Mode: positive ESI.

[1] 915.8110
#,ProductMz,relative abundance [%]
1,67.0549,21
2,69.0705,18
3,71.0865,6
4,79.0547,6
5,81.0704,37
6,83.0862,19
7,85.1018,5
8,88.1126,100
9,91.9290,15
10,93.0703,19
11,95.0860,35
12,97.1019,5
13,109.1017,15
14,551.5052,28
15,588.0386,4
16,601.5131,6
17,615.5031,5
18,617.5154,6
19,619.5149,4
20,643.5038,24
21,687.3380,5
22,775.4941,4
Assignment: Composition C57H107N2O6+; not identified further. Another ion of the same compound would help confirm this. It comes off at 871 s.
Peaks:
617.5154 C39H69O5+
615.5031 C39H67O5+
551.5052 C35H67O4+
109.1017 C8H13+
97.1019 C7H13+
95.0860 C7H11+
93.0703 C7H9+
88.1126 C5H14N+
85.1018 C6H13+
83.0862 C6H11+
81.0704 C6H9+
79.0547 C6H7+
71.0865 C5H11+
69.0705 C5H9+
67.0549 C5H7+

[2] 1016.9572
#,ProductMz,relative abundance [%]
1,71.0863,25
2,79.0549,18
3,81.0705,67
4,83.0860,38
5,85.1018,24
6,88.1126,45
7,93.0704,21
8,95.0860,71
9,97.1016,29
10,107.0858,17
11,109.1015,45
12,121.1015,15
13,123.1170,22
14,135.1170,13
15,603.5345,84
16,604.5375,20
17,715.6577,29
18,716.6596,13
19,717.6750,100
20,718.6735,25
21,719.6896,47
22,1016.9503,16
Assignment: Composition C65H126NO6+; not identified further. Likely class: Glycerolipids. It comes off at 865 s.
Peaks:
1016.9503 C65H126NO6+ (precursor)
719.6896 C47H91O4+
718.6735 C46H88NO4+
717.6750 C47H89O4+
603.5345 C39H71O4+
135.1170 C10H15+
123.1170 C9H15+
121.1015 C9H13+
109.1015 C8H13+
107.0858 C8H11+
97.1016 C7H13+
95.0860 C7H11+
93.0704 C7H9+
85.1018 C6H13+
83.0860 C6H11+
81.0705 C6H9+
79.0549 C6H7+
71.0863 C5H11+

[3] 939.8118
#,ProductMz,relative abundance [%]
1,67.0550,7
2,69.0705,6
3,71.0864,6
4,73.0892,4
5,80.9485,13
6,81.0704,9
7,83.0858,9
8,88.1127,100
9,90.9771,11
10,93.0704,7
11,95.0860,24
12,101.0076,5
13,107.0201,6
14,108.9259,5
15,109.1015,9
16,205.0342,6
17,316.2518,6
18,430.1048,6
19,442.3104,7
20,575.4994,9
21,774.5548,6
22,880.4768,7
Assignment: Composition C59H107N2O6+; not identified further. Another ion of the same compound would help confirm this. It comes off at 988 s.
Peaks:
575.4994 C32H67N2O6+
442.3104 C31H40NO+
109.1015 C8H13+
95.0860 C7H11+
93.0704 C7H9+
88.1127 C5H14N+
83.0858 C6H11+
81.0704 C6H9+
71.0864 C5H11+
69.0705 C5H9+
67.0550 C5H7+

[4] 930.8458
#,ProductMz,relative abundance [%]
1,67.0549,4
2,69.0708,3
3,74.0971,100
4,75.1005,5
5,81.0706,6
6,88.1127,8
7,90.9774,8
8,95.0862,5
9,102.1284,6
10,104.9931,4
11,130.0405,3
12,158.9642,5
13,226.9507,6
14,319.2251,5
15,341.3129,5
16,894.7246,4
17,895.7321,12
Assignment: Composition C59H112NO6+; not identified further. Likely class: Glycerolipids. It comes off at 995 s.
Peaks:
95.0862 C7H11+
81.0706 C6H9+
67.0549 C5H7+

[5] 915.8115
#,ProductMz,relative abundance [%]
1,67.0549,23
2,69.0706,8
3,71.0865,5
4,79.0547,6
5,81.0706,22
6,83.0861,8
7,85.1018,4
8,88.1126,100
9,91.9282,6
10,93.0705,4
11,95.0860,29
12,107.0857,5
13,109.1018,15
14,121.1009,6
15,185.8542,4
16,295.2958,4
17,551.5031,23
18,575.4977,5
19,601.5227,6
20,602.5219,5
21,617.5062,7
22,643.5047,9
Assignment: Composition C57H107N2O6+; not identified further. Another ion of the same compound would help confirm this. It comes off at 892 s.
Peaks:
601.5227 C39H69O4+
551.5031 C35H67O4+
121.1009 C9H13+
109.1018 C8H13+
107.0857 C8H11+
95.0860 C7H11+
93.0705 C7H9+
88.1126 C5H14N+
85.1018 C6H13+
83.0861 C6H11+
81.0706 C6H9+
79.0547 C6H7+
71.0865 C5H11+
69.0706 C5H9+
67.0549 C5H7+

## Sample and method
Organism or sample type: Homo sapiens
Study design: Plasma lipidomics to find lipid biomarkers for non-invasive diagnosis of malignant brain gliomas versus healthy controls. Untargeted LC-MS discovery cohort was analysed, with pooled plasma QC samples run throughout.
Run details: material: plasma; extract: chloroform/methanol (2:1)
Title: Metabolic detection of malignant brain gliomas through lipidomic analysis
Tags: Malignant brain gliomas, Lipidomics
